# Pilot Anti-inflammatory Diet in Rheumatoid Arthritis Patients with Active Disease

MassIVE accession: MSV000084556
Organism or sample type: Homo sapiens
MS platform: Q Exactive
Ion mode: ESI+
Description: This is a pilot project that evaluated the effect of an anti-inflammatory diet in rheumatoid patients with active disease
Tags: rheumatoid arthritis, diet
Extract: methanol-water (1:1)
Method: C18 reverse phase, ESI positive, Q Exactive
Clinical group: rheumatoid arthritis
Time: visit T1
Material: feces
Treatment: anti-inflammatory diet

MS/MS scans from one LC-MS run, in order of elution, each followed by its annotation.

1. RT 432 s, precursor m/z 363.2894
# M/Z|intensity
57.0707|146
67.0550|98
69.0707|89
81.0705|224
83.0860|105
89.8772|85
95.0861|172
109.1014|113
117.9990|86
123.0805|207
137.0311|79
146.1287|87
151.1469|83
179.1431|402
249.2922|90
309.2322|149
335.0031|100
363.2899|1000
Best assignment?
The ion is C23H39O3+.
Annotated peaks: 57.0707 = C4H9+; 67.0550 = C5H7+; 69.0707 = C5H9+; 81.0705 = C6H9+; 83.0860 = C6H11+; 95.0861 = C7H11+; 109.1014 = C8H13+; 123.0805 = C8H11O+; 179.1431 = C12H19O+; 363.2899 = C23H39O3+ precursor

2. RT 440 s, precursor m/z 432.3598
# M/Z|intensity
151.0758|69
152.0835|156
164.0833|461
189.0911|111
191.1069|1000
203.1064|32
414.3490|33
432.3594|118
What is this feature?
Unknown.

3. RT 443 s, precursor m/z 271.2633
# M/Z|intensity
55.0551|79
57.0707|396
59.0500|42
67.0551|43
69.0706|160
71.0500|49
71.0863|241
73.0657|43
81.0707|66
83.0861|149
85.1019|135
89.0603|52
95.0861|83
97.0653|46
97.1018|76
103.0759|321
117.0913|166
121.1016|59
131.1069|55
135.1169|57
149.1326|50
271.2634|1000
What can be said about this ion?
Ion C17H35O2+, likely [M+H]+ of C17H34O2; structure open.
Annotated peaks: 55.0551 = C4H7+; 57.0707 = C4H9+; 59.0500 = C3H7O+; 67.0551 = C5H7+; 69.0706 = C5H9+; 71.0500 = C4H7O+; 71.0863 = C5H11+; 73.0657 = C4H9O+; 81.0707 = C6H9+; 83.0861 = C6H11+; 85.1019 = C6H13+; 95.0861 = C7H11+; 97.0653 = C6H9O+; 97.1018 = C7H13+; 103.0759 = C5H11O2+; 117.0913 = C6H13O2+; 121.1016 = C9H13+; 131.1069 = C7H15O2+; 135.1169 = C10H15+; 149.1326 = C11H17+; 271.2634 = C17H35O2+ precursor
Chance of each structure for C17H34O2 [M+H]+: 38% Methyl hexadecanoate, CCCCCCCCCCCCCCCC(=O)OC; 62% other

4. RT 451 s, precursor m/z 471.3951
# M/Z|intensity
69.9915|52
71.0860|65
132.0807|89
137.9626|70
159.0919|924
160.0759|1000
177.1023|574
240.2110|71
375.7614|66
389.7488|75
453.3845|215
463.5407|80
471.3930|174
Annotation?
C30H50N2O2, [M+H]+: N-arachinoyl-5-hydroxytryptamide or an isomer (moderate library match). C(CCCCCCCCCCCC)CCCCCCC(=O)NCCc1c[nH]c2ccc(O)cc12 Branching and double-bond position are not determined by this spectrum.
Annotated peaks: 71.0860 = C5H11+; 132.0807 = C9H10N+; 159.0919 = C10H11N2+; 160.0759 = C10H10NO+; 177.1023 = C10H13N2O+; 453.3845 = C30H49N2O+; 471.3930 = C30H51N2O2+ precursor

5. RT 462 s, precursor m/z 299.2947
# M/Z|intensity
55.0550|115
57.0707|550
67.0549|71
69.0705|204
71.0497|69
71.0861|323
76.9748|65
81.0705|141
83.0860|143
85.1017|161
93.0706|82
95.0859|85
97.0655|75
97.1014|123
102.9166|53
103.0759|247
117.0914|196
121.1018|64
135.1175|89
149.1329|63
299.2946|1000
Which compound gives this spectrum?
Ion C19H39O2+, likely [M+H]+ of C19H38O2; structure open.
Annotated peaks: 55.0550 = C4H7+; 57.0707 = C4H9+; 67.0549 = C5H7+; 69.0705 = C5H9+; 71.0497 = C4H7O+; 71.0861 = C5H11+; 81.0705 = C6H9+; 83.0860 = C6H11+; 85.1017 = C6H13+; 93.0706 = C7H9+; 95.0859 = C7H11+; 97.0655 = C6H9O+; 97.1014 = C7H13+; 103.0759 = C5H11O2+; 117.0914 = C6H13O2+; 121.1018 = C9H13+; 135.1175 = C10H15+; 149.1329 = C11H17+; 299.2946 = C19H39O2+ precursor
